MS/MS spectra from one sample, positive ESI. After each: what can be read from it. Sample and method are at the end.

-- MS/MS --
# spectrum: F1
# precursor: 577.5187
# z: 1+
(93.0700 11) = C7H9+
(95.0857 89) = C7H11+
(97.1013 37) = C7H13+
(107.0855 11) = C8H11+
(109.1013 57) = C8H13+
(111.1168 20) = C8H15+
(121.1012 33) = C9H13+
(123.1168 28) = C9H15+
(125.1327 4) = C9H17+
(135.1168 37) = C10H15+
(137.1324 14) = C10H17+
(139.1120 4) = C9H15O+
(149.1324 16) = C11H17+
(151.1478 8) = C11H19+
(153.1271 5) = C10H17O+
(163.1480 8) = C12H19+
(165.1639 5) = C12H21+
(177.1636 4) = C13H21+
(239.2368 17) = C16H31O+
(247.2419 10) = C18H31+
(265.2526 28) = C18H33O+
(577.5183 100) = precursor
ID: Ion formula C37H69O4+; adduct and structure open. Elutes at 2925 s.

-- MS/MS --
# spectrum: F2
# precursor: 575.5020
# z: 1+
(91.0543 6) = C7H7+
(93.0700 18) = C7H9+
(95.0857 100) = C7H11+
(97.1013 19) = C7H13+
(105.0697 7) = C8H9+
(107.0857 15) = C8H11+
(109.1013 63) = C8H13+
(111.1169 7) = C8H15+
(119.0854 9) = C9H11+
(121.1011 22) = C9H13+
(123.1168 40) = C9H15+
(133.1012 14) = C10H13+
(135.1168 18) = C10H15+
(137.1324 19) = C10H17+
(147.1169 8) = C11H15+
(149.1324 9) = C11H17+
(161.1322 9) = C12H17+
(163.1482 8) = C12H19+
(175.1480 10) = C13H19+
(239.2370 12) = C16H31O+
(263.2366 18) = C18H31O+
(575.5029 90) = precursor
ID: Ion formula C37H67O4+; adduct and structure open. Elutes at 2607 s.

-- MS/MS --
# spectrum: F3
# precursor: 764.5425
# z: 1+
(95.0859 7) = C7H11+
(100.1121 53) = C6H14N+
(107.0860 7) = C8H11+
(109.1014 8) = C8H13+
(121.1014 5) = C9H13+
(164.0045 5)
(174.0036 6) = C5H4NO6+
(184.0731 100) = C5H15NO4P+
(185.0777 11)
(196.0128 6)
(266.2851 10) = C18H36N+
(339.2910 9) = C21H39O3+
(341.3017 6)
(376.2410 6)
(483.3720 6)
(488.7521 5)
(498.7039 4)
(619.0751 6)
(623.5163 9) = C38H72O4P+
(639.3049 5)
(687.0869 6)
ID: Ion formula C40H79NO10P+; adduct and structure open. Elutes at 2624 s.

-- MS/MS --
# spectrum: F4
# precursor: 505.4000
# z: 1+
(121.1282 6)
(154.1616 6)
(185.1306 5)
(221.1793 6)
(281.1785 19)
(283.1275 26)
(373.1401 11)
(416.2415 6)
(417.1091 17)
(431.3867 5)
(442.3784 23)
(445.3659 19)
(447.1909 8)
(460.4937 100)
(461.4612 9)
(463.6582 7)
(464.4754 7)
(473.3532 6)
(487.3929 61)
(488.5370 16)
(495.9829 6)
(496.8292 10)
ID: Not annotated. Elutes at 2718 s.

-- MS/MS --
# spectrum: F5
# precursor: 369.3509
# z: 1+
(95.0857 12) = C7H11+
(109.1014 15) = C8H13+
(121.1013 6) = C9H13+
(123.1169 8) = C9H15+
(133.1013 5) = C10H13+
(135.1170 18) = C10H15+
(147.1170 25) = C11H15+
(149.1326 12) = C11H17+
(161.1325 26) = C12H17+
(163.1482 6) = C12H19+
(175.1482 13) = C13H19+
(189.1637 8) = C14H21+
(203.1795 7) = C15H23+
(215.1795 9) = C16H23+
(229.1951 6) = C17H25+
(233.2264 7) = C17H29+
(243.2110 9) = C18H27+
(257.2265 8) = C19H29+
(259.2421 10) = C19H31+
(273.2578 6) = C20H33+
(287.2735 7) = C21H35+
(369.3520 100) = precursor
ID: Ion formula C27H45+; adduct and structure open. Elutes at 2962 s.

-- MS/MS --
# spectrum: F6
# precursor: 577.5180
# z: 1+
(93.0700 4) = C7H9+
(95.0857 57) = C7H11+
(97.1013 24) = C7H13+
(99.0808 2)
(107.0856 4) = C8H11+
(109.1013 39) = C8H13+
(111.1169 9) = C8H15+
(113.0961 3) = C7H13O+
(121.1012 14) = C9H13+
(123.1169 18) = C9H15+
(125.1325 3) = C9H17+
(135.1169 16) = C10H15+
(137.1326 9) = C10H17+
(149.1324 10) = C11H17+
(151.1482 5) = C11H19+
(163.1481 5) = C12H19+
(165.1635 5) = C12H21+
(221.2259 3) = C16H29+
(239.2368 13) = C16H31O+
(247.2418 8) = C18H31+
(265.2526 20) = C18H33O+
(577.5183 100) = precursor
ID: Ion formula C37H69O4+; adduct and structure open. Elutes at 2797 s.

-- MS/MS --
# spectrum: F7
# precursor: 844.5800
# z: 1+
(98.0607 4) = C5H8NO+
(120.9662 7)
(184.0731 100) = C5H15NO4P+
(185.0782 4)
(185.8103 3)
(195.0025 44)
(196.0053 6)
(196.8601 3)
(222.0134 28)
(250.8792 3)
(264.2694 3)
(339.2905 4) = C21H39O3+
(389.9502 3)
(444.9007 3)
(452.3730 3)
(454.7361 3)
(645.4838 5) = C36H70O7P+
(649.5162 12)
(650.5186 9)
(672.5035 13)
(815.5291 4)
(815.6247 4)
ID: Level 4: C49H83NO8P+. Elutes at 2469 s.

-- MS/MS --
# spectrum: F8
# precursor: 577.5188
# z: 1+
(93.0699 5) = C7H9+
(95.0857 52) = C7H11+
(97.1013 22) = C7H13+
(107.0857 6) = C8H11+
(109.1013 37) = C8H13+
(111.1169 12) = C8H15+
(121.1012 18) = C9H13+
(123.1168 17) = C9H15+
(125.1323 3) = C9H17+
(135.1168 21) = C10H15+
(137.1326 8) = C10H17+
(149.1325 10) = C11H17+
(151.1481 5) = C11H19+
(153.1273 3) = C10H17O+
(163.1481 4) = C12H19+
(165.1635 4) = C12H21+
(167.1437 2)
(221.2258 3) = C16H29+
(239.2368 13) = C16H31O+
(247.2423 8) = C18H31+
(265.2526 19) = C18H33O+
(577.5181 100) = precursor
ID: Ion formula C37H69O4+; adduct and structure open. Elutes at 2861 s.

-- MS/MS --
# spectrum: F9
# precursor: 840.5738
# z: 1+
(91.0545 6) = C7H7+
(95.0861 8) = C7H11+
(97.1018 5) = C7H13+
(105.0699 7) = C8H9+
(109.1018 10) = C8H13+
(119.0855 7) = C9H11+
(135.1177 6) = C10H15+
(137.0712 8)
(163.1040 4)
(167.9818 5)
(184.0732 50) = C5H15NO4P+
(193.0370 15) = C9H7NO4+•
(198.9740 51)
(207.9984 8)
(235.0480 5)
(267.2660 4)
(341.3072 9)
(342.3093 7)
(463.2167 9)
(514.3184 5)
(629.7697 5)
(656.5682 100)
ID: C46H83NO10P+; most likely C46H82NO10P as [M+H]+. No structure assigned. Elutes at 2683 s.

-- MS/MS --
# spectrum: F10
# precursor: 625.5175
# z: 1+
(91.0543 79) = C7H7+
(93.0700 52) = C7H9+
(95.0856 100) = C7H11+
(97.1012 22) = C7H13+
(105.0699 59) = C8H9+
(107.0856 26) = C8H11+
(109.1012 50) = C8H13+
(117.0699 41) = C9H9+
(119.0855 48) = C9H11+
(121.1013 28) = C9H13+
(123.1168 17) = C9H15+
(129.0698 13) = C10H9+
(131.0854 54) = C10H11+
(133.1011 29) = C10H13+
(135.1169 17) = C10H15+
(143.0857 12) = C11H11+
(145.1012 35) = C11H13+
(147.1168 16) = C11H15+
(159.1170 18) = C12H15+
(171.1167 9) = C13H15+
(173.1319 9) = C13H17+
(339.2894 10) = C21H39O3+
ID: C41H69O4+; most likely C41H70O5 as [M+H-H2O]+. No structure assigned. Class: Glycerolipids. Elutes at 2542 s.

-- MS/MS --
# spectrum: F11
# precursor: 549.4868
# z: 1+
(93.0699 8) = C7H9+
(95.0856 51) = C7H11+
(97.1013 20) = C7H13+
(99.0804 3) = C6H11O+
(107.0856 7) = C8H11+
(109.1012 29) = C8H13+
(111.1168 8) = C8H15+
(121.1012 28) = C9H13+
(123.1167 21) = C9H15+
(125.0962 4) = C8H13O+
(125.1325 3) = C9H17+
(135.1168 25) = C10H15+
(137.1325 14) = C10H17+
(139.1117 5) = C9H15O+
(149.1325 10) = C11H17+
(151.1480 4) = C11H19+
(153.1271 2) = C10H17O+
(219.2105 14) = C16H27+
(221.2260 3) = C16H29+
(237.2210 19) = C16H29O+
(239.2368 14) = C16H31O+
(549.4872 100) = precursor
ID: C35H65O4+; most likely C35H66O5 as [M+H-H2O]+. No structure assigned. Elutes at 2453 s.

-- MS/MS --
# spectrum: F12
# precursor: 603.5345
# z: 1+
(93.0701 18) = C7H9+
(95.0857 87) = C7H11+
(97.1014 34) = C7H13+
(107.0857 16) = C8H11+
(109.1014 57) = C8H13+
(111.1169 19) = C8H15+
(121.1013 42) = C9H13+
(123.1169 31) = C9H15+
(133.1015 6) = C10H13+
(135.1169 39) = C10H15+
(137.1326 14) = C10H17+
(149.1326 22) = C11H17+
(151.1482 10) = C11H19+
(153.1275 6) = C10H17O+
(161.1326 6) = C12H17+
(163.1480 10) = C12H19+
(165.1636 7) = C12H21+
(175.1485 5) = C13H19+
(247.2419 12) = C18H31+
(263.2371 11) = C18H31O+
(265.2526 29) = C18H33O+
(603.5341 100) = precursor
ID: C39H71O4+; most likely C39H72O5 as [M+H-H2O]+. No structure assigned. Elutes at 2858 s.

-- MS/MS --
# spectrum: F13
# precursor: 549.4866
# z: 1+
(93.0701 21) = C7H9+
(95.0857 100) = C7H11+
(97.1013 40) = C7H13+
(99.0807 10) = C6H11O+
(107.0857 16) = C8H11+
(109.1014 61) = C8H13+
(111.0806 8) = C7H11O+
(111.1170 12) = C8H15+
(121.1013 68) = C9H13+
(123.1169 47) = C9H15+
(125.0964 13) = C8H13O+
(135.1170 56) = C10H15+
(137.1327 23) = C10H17+
(139.1118 18) = C9H15O+
(149.1326 23) = C11H17+
(151.1480 7) = C11H19+
(163.1482 7) = C12H19+
(219.2107 22) = C16H27+
(237.2213 19) = C16H29O+
(239.2372 15) = C16H31O+
(313.2733 7) = C19H37O3+
(549.4875 71) = precursor
ID: Ion formula C35H65O4+; adduct and structure open. Class: Glycerolipids. Elutes at 2523 s.

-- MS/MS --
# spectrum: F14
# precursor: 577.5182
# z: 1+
(93.0700 17) = C7H9+
(95.0856 100) = C7H11+
(97.0648 3)
(97.1013 38) = C7H13+
(107.0856 16) = C8H11+
(109.1013 70) = C8H13+
(111.0809 3)
(111.1168 15) = C8H15+
(121.1012 38) = C9H13+
(123.1168 29) = C9H15+
(135.1168 35) = C10H15+
(137.1324 10) = C10H17+
(149.1324 16) = C11H17+
(151.1479 8) = C11H19+
(153.1273 4)
(163.1479 4)
(165.1639 5) = C12H21+
(239.2364 6) = C16H31O+
(247.2424 7) = C18H31+
(265.2527 10) = C18H33O+
(282.9745 3)
(577.5190 18) = precursor
ID: Ion formula C37H69O4+; adduct and structure open. Elutes at 2734 s.

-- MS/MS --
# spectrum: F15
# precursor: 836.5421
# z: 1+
(91.0544 79) = C7H7+
(93.0700 49) = C7H9+
(95.0856 84) = C7H11+
(97.1013 27) = C7H13+
(105.0700 54) = C8H9+
(107.0857 28) = C8H11+
(109.1013 43) = C8H13+
(117.0700 45) = C9H9+
(119.0855 51) = C9H11+
(120.9661 24)
(121.1012 26) = C9H13+
(123.1168 21) = C9H15+
(129.0697 27) = C10H9+
(131.0855 54) = C10H11+
(133.1011 33) = C10H13+
(145.1014 30) = C11H13+
(159.1167 21) = C12H15+
(184.0733 100) = C5H15NO4P+
(207.9980 52)
(341.3050 66) = C21H41O3+
(354.2994 21) = C21H40NO3+
(651.5333 55)
ID: [M+H]+ of PS 40:6, C46H78NO10P. Elutes at 2924 s.

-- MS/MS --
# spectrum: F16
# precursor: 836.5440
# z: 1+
(91.0544 12) = C7H7+
(93.0698 11) = C7H9+
(95.0856 19) = C7H11+
(105.0696 8) = C8H9+
(107.0855 8) = C8H11+
(109.1012 13) = C8H13+
(117.0697 7) = C9H9+
(119.0855 12) = C9H11+
(120.9659 10)
(121.1014 8) = C9H13+
(131.0855 13) = C10H11+
(133.1009 7) = C10H13+
(145.1012 9) = C11H13+
(159.1166 7) = C12H15+
(184.0731 32)
(207.9977 47)
(341.3046 24) = C21H41O3+
(629.5477 10) = C41H73O4+
(651.5333 100)
(652.5963 8)
(748.4943 9) = C42H71NO8P+
(749.5068 8)
ID: Fragments are those of a phosphatidylserine. Mass fits PS 40:6, C46H78NO10P, as [M+H]+. Only the total of carbons and double bonds is known. Elutes at 2618 s.

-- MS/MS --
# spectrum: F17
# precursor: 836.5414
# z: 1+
(91.0544 9) = C7H7+
(93.0700 9) = C7H9+
(95.0856 15) = C7H11+
(97.1013 6) = C7H13+
(105.0699 8) = C8H9+
(109.1012 12) = C8H13+
(117.0699 7) = C9H9+
(119.0855 8) = C9H11+
(121.1013 7) = C9H13+
(123.1168 6) = C9H15+
(131.0854 12) = C10H11+
(133.1011 6) = C10H13+
(145.1013 6) = C11H13+
(159.1165 5) = C12H15+
(184.0732 65) = C5H15NO4P+
(185.0768 5)
(207.9979 22)
(267.2676 6) = C18H35O+
(341.3053 20) = C21H41O3+
(354.3015 5) = C21H40NO3+
(385.2733 6)
(651.5341 100)
ID: [M+H]+ of PS 40:6, C46H78NO10P. Elutes at 2997 s.

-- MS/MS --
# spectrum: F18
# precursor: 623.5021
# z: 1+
(91.0544 69) = C7H7+
(93.0700 47) = C7H9+
(95.0856 85) = C7H11+
(97.1012 20) = C7H13+
(105.0699 50) = C8H9+
(107.0856 25) = C8H11+
(109.1013 55) = C8H13+
(117.0700 42) = C9H9+
(119.0854 45) = C9H11+
(121.1012 20) = C9H13+
(123.1168 24) = C9H15+
(129.0700 15) = C10H9+
(131.0856 54) = C10H11+
(133.1012 27) = C10H13+
(143.0857 22) = C11H11+
(145.1013 36) = C11H13+
(147.1167 15) = C11H15+
(157.1008 14) = C12H13+
(159.1169 21) = C12H15+
(239.2368 16) = C16H31O+
(313.2732 20) = C19H37O3+
(623.5033 100) = precursor
ID: C41H67O4+; most likely C41H68O5 as [M+H-H2O]+. No structure assigned. Class: Glycerolipids. Elutes at 2481 s.

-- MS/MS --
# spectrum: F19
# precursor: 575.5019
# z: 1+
(93.0700 13) = C7H9+
(95.0856 71) = C7H11+
(97.1012 15) = C7H13+
(105.0699 6) = C8H9+
(107.0857 10) = C8H11+
(109.1012 46) = C8H13+
(119.0853 6) = C9H11+
(121.1012 16) = C9H13+
(123.1167 30) = C9H15+
(133.1010 9) = C10H13+
(135.1167 10) = C10H15+
(137.1324 15) = C10H17+
(147.1167 6) = C11H15+
(149.1325 6) = C11H17+
(151.1481 7) = C11H19+
(161.1322 8) = C12H17+
(163.1478 6) = C12H19+
(175.1480 8) = C13H19+
(239.2366 13) = C16H31O+
(245.2258 5) = C18H29+
(263.2368 18) = C18H31O+
(575.5028 100) = precursor
ID: Ion formula C37H67O4+; adduct and structure open. Elutes at 2541 s.

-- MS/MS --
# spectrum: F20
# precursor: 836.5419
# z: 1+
(91.0544 15) = C7H7+
(93.0701 12) = C7H9+
(95.0857 19) = C7H11+
(97.1014 7) = C7H13+
(105.0700 13) = C8H9+
(107.0857 7) = C8H11+
(109.1013 12) = C8H13+
(117.0700 12) = C9H9+
(119.0856 13) = C9H11+
(121.1012 6) = C9H13+
(123.1169 7) = C9H15+
(131.0857 14) = C10H11+
(133.1012 8) = C10H13+
(145.1013 9) = C11H13+
(155.0102 5) = C3H8O5P+
(159.1169 5) = C12H15+
(184.0732 23)
(267.2684 6) = C18H35O+
(341.3053 22) = C21H41O3+
(354.3001 6) = C21H40NO3+
(385.2746 8) = C25H37O3+
(651.5349 100)
ID: [M+H]+ of PS 40:6, C46H78NO10P (rule-based lipid annotation). Elutes at 2863 s.

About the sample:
Organism: Mus musculus
Instrument: LTQ Orbitrap Velos
This injection: time: 4 days; material: lung; method: lipidomics LC-MS/MS positive mode, LTQ Orbitrap Velos
Study: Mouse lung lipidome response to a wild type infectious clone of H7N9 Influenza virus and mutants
Tags: omics, lipidomics, H7N9
